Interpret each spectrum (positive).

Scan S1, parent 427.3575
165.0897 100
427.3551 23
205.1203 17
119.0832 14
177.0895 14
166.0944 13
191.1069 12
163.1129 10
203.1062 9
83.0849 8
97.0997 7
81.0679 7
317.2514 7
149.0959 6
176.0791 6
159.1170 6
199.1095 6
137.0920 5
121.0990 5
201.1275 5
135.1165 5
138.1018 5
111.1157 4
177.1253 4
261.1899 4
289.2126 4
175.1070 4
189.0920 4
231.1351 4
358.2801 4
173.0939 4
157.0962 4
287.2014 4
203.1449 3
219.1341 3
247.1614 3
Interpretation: Composition C29H47O2+; not identified further. Likely class: Prenol lipids. Eluted at 402 s.
Peaks: 81.0679: C6H9+; 83.0849: C6H11+; 97.0997: C7H13+; 111.1157: C8H15+; 119.0832: C9H11+; 121.0990: C9H13+; 135.1165: C10H15+; 149.0959: C10H13O+; 159.1170: C12H15+; 165.0897: C10H13O2+; 177.0895: C11H13O2+; 177.1253: C12H17O+; 191.1069: C12H15O2+; 199.1095: C14H15O+; 201.1275: C14H17O+; 203.1062: C13H15O2+; 205.1203: C13H17O2+; 289.2126: C19H29O2+; 427.3551: precursor
Ranked candidates for C29H46O2 [M+H]+: CC(C)=CCCC(C)=CCCC(C)CCCC1(C)CCc2c(C)c(O)c(C)c(C)c2O1 0.28; not listed 0.72

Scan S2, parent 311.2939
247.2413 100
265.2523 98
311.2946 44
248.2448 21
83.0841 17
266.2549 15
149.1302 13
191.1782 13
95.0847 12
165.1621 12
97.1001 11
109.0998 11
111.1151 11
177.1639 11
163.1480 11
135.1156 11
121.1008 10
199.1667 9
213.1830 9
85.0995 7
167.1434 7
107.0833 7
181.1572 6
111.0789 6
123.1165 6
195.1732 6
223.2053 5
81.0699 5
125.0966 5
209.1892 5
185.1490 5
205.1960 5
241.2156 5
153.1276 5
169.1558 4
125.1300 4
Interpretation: Ion C20H39O2+, likely [M+H]+ of C20H38O2; structure open. Eluted at 415 s.
Peaks: 81.0699: C6H9+; 83.0841: C6H11+; 85.0995: C6H13+; 95.0847: C7H11+; 97.1001: C7H13+; 107.0833: C8H11+; 109.0998: C8H13+; 111.0789: C7H11O+; 111.1151: C8H15+; 121.1008: C9H13+; 123.1165: C9H15+; 125.0966: C8H13O+; 135.1156: C10H15+; 149.1302: C11H17+; 153.1276: C10H17O+; 163.1480: C12H19+; 165.1621: C12H21+; 181.1572: C12H21O+; 195.1732: C13H23O+; 199.1667: C12H23O2+; 209.1892: C14H25O+; 213.1830: C13H25O2+; 223.2053: C15H27O+; 241.2156: C15H29O2+; 247.2413: C18H31+; 265.2523: C18H33O+; 311.2946: precursor

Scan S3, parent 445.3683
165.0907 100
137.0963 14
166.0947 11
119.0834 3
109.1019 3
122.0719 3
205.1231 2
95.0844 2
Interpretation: Composition C29H49O3+; not identified further. Likely class: Prenol lipids. Eluted at 343 s.
Peaks: 137.0963: C9H13O+; 165.0907: C10H13O2+

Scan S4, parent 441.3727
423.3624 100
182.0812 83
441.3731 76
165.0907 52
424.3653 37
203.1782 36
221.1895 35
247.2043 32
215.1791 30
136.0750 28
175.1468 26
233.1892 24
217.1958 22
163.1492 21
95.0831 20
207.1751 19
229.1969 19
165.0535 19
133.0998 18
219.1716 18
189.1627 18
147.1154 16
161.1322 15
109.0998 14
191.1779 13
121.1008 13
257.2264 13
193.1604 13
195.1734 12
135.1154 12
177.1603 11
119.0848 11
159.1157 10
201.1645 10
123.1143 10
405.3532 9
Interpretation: Composition C30H49O2+; not identified further. Likely class: Prenol lipids. Eluted at 340 s.
Peaks: 109.0998: C8H13+; 119.0848: C9H11+; 121.1008: C9H13+; 133.0998: C10H13+; 135.1154: C10H15+; 147.1154: C11H15+; 159.1157: C12H15+; 161.1322: C12H17+; 165.0907: C10H13O2+; 175.1468: C13H19+; 189.1627: C14H21+; 191.1779: C14H23+; 195.1734: C13H23O+; 203.1782: C15H23+; 215.1791: C16H23+; 219.1716: C15H23O+; 221.1895: C15H25O+; 233.1892: C16H25O+; 247.2043: C17H27O+; 257.2264: C19H29+; 423.3624: C30H47O+; 441.3731: precursor

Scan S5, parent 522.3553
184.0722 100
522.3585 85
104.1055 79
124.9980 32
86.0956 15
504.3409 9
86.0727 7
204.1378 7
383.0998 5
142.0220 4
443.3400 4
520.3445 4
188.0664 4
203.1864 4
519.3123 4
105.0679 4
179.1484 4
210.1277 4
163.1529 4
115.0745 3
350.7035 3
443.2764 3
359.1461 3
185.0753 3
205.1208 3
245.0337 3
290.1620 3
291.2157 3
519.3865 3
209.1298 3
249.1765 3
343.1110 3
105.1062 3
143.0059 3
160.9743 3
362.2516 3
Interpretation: Fragments are those of a lysophosphatidylcholine. Mass fits LPC 18:1, C26H52NO7P, as [M+H]+. Eluted at 301 s.
Peaks: 86.0956: C5H12N+; 104.1055: C5H14NO+; 124.9980: C2H6O4P+; 184.0722: C5H15NO4P+; 188.0664: C4H15NO5P+; 204.1378: C13H18NO+; 504.3409: C26H51NO6P+

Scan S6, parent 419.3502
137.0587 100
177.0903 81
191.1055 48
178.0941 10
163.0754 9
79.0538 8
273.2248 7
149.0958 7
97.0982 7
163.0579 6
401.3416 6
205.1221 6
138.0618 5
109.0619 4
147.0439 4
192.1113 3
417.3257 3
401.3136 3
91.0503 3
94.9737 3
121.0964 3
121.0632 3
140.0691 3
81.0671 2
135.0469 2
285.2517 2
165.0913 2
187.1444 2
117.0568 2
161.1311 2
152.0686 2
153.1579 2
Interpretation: Composition C27H47O3+; not identified further. Likely class: Prenol lipids. Eluted at 418 s.
Peaks: 79.0538: C6H7+; 137.0587: C8H9O2+; 147.0439: C9H7O2+; 149.0958: C10H13O+; 163.0754: C10H11O2+; 177.0903: C11H13O2+; 191.1055: C12H15O2+; 205.1221: C13H17O2+; 401.3416: C27H45O2+

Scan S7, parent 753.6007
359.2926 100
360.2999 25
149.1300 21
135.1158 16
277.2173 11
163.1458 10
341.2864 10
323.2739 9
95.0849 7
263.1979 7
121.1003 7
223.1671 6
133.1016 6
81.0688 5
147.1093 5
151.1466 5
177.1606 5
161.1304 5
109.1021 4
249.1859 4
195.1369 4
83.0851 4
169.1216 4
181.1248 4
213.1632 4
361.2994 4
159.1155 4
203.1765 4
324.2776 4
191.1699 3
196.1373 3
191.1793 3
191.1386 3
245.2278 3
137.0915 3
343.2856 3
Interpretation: Composition C48H81O6+; not identified further. Eluted at 307 s.
Peaks: 81.0688: C6H9+; 83.0851: C6H11+; 95.0849: C7H11+; 121.1003: C9H13+; 133.1016: C10H13+; 135.1158: C10H15+; 149.1300: C11H17+; 151.1466: C11H19+; 161.1304: C12H17+; 163.1458: C12H19+; 169.1216: C10H17O2+; 195.1369: C12H19O2+; 213.1632: C16H21+; 223.1671: C14H23O2+; 263.1979: C17H27O2+; 359.2926: C24H39O2+

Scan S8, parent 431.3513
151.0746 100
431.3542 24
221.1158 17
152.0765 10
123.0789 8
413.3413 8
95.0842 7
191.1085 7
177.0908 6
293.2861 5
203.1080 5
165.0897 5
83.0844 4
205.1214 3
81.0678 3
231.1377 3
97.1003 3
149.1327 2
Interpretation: Composition C28H47O3+; not identified further. Eluted at 352 s.
Peaks: 95.0842: C7H11+; 123.0789: C8H11O+; 151.0746: C9H11O2+; 165.0897: C10H13O2+; 177.0908: C11H13O2+; 221.1158: C13H17O3+; 413.3413: C28H45O2+

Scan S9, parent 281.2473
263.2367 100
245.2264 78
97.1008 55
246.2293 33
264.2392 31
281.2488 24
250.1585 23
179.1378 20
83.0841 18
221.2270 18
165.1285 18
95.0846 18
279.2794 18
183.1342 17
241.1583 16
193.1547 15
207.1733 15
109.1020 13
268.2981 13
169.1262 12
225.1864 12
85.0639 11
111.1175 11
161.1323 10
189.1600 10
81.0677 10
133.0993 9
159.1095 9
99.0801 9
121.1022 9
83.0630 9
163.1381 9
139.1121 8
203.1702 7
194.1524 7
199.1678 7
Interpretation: Composition C18H33O2+; not identified further. Eluted at 301 s.
Peaks: 83.0841: C6H11+; 85.0639: C5H9O+; 95.0846: C7H11+; 97.1008: C7H13+; 99.0801: C6H11O+; 133.0993: C10H13+; 139.1121: C9H15O+; 199.1678: C12H23O2+; 207.1733: C14H23O+; 245.2264: C18H29+; 263.2367: C18H31O+

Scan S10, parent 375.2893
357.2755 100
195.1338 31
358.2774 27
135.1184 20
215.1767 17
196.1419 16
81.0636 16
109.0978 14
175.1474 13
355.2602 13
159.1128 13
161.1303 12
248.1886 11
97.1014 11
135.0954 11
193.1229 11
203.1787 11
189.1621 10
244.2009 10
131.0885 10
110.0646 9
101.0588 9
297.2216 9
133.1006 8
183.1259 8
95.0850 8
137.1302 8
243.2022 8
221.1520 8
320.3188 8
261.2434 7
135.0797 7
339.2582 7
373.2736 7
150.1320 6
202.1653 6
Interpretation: Composition C24H39O3+; not identified further. Likely class: Steroids and steroid derivatives. Eluted at 300 s.
Peaks: 95.0850: C7H11+; 97.1014: C7H13+; 101.0588: C5H9O2+; 133.1006: C10H13+; 135.0797: C9H11O+; 137.1302: C10H17+; 161.1303: C12H17+; 175.1474: C13H19+; 189.1621: C14H21+; 203.1787: C15H23+; 215.1767: C16H23+; 221.1520: C14H21O2+; 297.2216: C21H29O+; 357.2755: C24H37O2+

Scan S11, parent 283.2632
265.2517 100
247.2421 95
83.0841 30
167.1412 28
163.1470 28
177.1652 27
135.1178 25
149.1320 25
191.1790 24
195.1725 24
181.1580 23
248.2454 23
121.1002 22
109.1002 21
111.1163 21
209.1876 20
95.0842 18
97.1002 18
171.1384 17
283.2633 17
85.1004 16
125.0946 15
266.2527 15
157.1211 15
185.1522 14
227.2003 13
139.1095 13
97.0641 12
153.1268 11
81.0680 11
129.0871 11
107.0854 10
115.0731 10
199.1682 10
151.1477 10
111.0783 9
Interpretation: Ion C18H35O2+, likely [M+H]+ of C18H34O2; structure open. Eluted at 420 s.
Peaks: 81.0680: C6H9+; 83.0841: C6H11+; 85.1004: C6H13+; 95.0842: C7H11+; 97.0641: C6H9O+; 97.1002: C7H13+; 107.0854: C8H11+; 109.1002: C8H13+; 111.0783: C7H11O+; 111.1163: C8H15+; 115.0731: C6H11O2+; 121.1002: C9H13+; 125.0946: C8H13O+; 139.1095: C9H15O+; 149.1320: C11H17+; 151.1477: C11H19+; 153.1268: C10H17O+; 157.1211: C9H17O2+; 167.1412: C11H19O+; 181.1580: C12H21O+; 185.1522: C11H21O2+; 195.1725: C13H23O+; 199.1682: C12H23O2+; 209.1876: C14H25O+; 227.2003: C14H27O2+; 247.2421: C18H31+; 265.2517: C18H33O+; 283.2633: precursor

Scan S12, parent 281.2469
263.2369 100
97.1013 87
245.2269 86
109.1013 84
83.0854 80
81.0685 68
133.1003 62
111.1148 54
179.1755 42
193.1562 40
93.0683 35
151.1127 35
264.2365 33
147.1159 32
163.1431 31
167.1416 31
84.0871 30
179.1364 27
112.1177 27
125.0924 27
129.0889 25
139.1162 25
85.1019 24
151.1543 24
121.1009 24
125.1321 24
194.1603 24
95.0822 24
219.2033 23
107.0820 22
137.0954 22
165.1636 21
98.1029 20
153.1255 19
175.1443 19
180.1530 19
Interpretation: Composition C18H33O2+; not identified further. Eluted at 398 s.
Peaks: 81.0685: C6H9+; 83.0854: C6H11+; 85.1019: C6H13+; 93.0683: C7H9+; 97.1013: C7H13+; 109.1013: C8H13+; 111.1148: C8H15+; 121.1009: C9H13+; 125.1321: C9H17+; 129.0889: C7H13O2+; 133.1003: C10H13+; 137.0954: C9H13O+; 147.1159: C11H15+; 153.1255: C10H17O+; 165.1636: C12H21+; 167.1416: C11H19O+; 193.1562: C13H21O+; 263.2369: C18H31O+

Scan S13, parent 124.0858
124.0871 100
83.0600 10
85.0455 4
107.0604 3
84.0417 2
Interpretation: Composition C6H10N3+; not identified further. Eluted at 502 s.
Peaks: 83.0600: C4H7N2+; 107.0604: C6H7N2+; 124.0871: precursor

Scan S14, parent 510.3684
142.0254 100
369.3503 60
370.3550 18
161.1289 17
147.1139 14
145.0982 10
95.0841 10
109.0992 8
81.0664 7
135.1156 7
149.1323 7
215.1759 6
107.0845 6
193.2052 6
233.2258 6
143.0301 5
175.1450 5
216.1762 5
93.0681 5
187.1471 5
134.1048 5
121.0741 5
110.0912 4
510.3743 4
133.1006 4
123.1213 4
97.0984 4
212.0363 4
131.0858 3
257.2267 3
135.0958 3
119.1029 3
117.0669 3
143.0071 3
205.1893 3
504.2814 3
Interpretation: Level 3: C29H52NO4P | [M+H]+ | C12=CCC3C(CCC4(C)C(C(C)CCCC(C)C)CCC34)C1(C)CCC(OP(=O)(O)OCCN)C2 or isomer. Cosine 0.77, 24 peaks. Eluted at 380 s.
Peaks: 93.0681: C7H9+; 95.0841: C7H11+; 107.0845: C8H11+; 109.0992: C8H13+; 133.1006: C10H13+; 135.1156: C10H15+; 142.0254: C2H9NO4P+; 149.1323: C11H17+; 187.1471: C14H19+; 215.1759: C16H23+; 233.2258: C17H29+; 257.2267: C19H29+; 369.3503: C27H45+

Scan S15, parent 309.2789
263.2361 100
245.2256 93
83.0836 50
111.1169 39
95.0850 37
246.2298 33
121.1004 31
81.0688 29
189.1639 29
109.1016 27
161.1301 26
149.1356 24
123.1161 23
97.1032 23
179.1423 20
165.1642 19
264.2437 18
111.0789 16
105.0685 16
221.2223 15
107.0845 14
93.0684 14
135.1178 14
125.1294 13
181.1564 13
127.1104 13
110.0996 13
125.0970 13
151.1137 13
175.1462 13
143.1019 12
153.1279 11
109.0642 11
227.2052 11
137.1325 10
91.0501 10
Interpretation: Ion C20H37O2+, likely [M+H]+ of C20H36O2; structure open. Likely class: Fatty Acyls. Eluted at 474 s.
Peaks: 81.0688: C6H9+; 83.0836: C6H11+; 93.0684: C7H9+; 95.0850: C7H11+; 105.0685: C8H9+; 107.0845: C8H11+; 109.0642: C7H9O+; 109.1016: C8H13+; 111.0789: C7H11O+; 111.1169: C8H15+; 121.1004: C9H13+; 123.1161: C9H15+; 127.1104: C8H15O+; 137.1325: C10H17+; 161.1301: C12H17+; 179.1423: C12H19O+; 181.1564: C12H21O+; 245.2256: C18H29+; 263.2361: C18H31O+

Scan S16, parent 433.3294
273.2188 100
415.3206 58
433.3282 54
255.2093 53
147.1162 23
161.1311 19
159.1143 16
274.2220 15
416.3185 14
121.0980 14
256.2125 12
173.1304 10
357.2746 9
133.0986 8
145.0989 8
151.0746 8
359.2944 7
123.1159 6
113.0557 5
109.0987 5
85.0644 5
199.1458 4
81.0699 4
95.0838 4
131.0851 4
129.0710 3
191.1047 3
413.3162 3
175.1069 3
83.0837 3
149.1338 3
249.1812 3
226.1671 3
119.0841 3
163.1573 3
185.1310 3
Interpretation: Composition C27H45O4+; not identified further. Eluted at 316 s.
Peaks: 85.0644: C5H9O+; 123.1159: C9H15+; 145.0989: C11H13+; 147.1162: C11H15+; 151.0746: C9H11O2+; 159.1143: C12H15+; 161.1311: C12H17+; 173.1304: C13H17+; 199.1458: C15H19+; 255.2093: C19H27+; 273.2188: C19H29O+; 357.2746: C24H37O2+; 359.2944: C24H39O2+; 415.3206: C27H43O3+; 433.3282: precursor

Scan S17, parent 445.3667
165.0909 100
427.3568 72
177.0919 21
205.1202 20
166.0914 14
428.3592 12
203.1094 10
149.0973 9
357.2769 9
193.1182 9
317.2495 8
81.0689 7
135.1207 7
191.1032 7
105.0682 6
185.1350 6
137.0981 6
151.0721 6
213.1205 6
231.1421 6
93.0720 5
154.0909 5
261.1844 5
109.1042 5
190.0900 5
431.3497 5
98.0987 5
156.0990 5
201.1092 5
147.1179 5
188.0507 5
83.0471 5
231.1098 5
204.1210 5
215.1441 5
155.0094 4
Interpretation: Composition C29H49O3+; not identified further. Likely class: Prenol lipids. Eluted at 402 s.
Peaks: 81.0689: C6H9+; 83.0471: C5H7O+; 105.0682: C8H9+; 165.0909: C10H13O2+; 205.1202: C13H17O2+; 261.1844: C17H25O2+; 357.2769: C24H37O2+; 427.3568: C29H47O2+; 431.3497: C28H47O3+

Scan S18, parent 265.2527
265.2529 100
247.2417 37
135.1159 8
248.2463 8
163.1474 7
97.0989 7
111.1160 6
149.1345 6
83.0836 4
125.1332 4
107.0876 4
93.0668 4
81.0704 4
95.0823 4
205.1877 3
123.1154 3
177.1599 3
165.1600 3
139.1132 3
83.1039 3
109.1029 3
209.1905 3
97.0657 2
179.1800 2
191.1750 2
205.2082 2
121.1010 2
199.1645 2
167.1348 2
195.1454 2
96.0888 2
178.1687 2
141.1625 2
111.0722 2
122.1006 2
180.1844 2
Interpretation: Composition C18H33O+; not identified further. Eluted at 331 s.
Peaks: 81.0704: C6H9+; 83.0836: C6H11+; 111.1160: C8H15+; 121.1010: C9H13+; 123.1154: C9H15+; 135.1159: C10H15+; 141.1625: C10H21+; 163.1474: C12H19+; 247.2417: C18H31+; 265.2529: precursor

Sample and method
Organism: Homo sapiens
Acquired on: maXis
Material: feces
Clinical group: healthy
Method: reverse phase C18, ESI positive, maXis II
Extract: methanol-water (1:1)
Dataset: twin study
Tags: fecal, NAFLD, twins
